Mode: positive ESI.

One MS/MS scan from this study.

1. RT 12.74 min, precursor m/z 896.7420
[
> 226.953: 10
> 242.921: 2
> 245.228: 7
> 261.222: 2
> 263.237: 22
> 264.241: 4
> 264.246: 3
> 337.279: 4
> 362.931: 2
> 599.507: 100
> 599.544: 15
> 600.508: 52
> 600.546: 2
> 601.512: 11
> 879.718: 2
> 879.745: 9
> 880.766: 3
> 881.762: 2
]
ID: Tentative: TG 53:7;O (C56H94O7, [M+NH4]+).
Peak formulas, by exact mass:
m/z 245.228 C18H29+
m/z 261.222 C18H29O+
m/z 263.237 C18H31O+
m/z 599.507 C39H67O4+
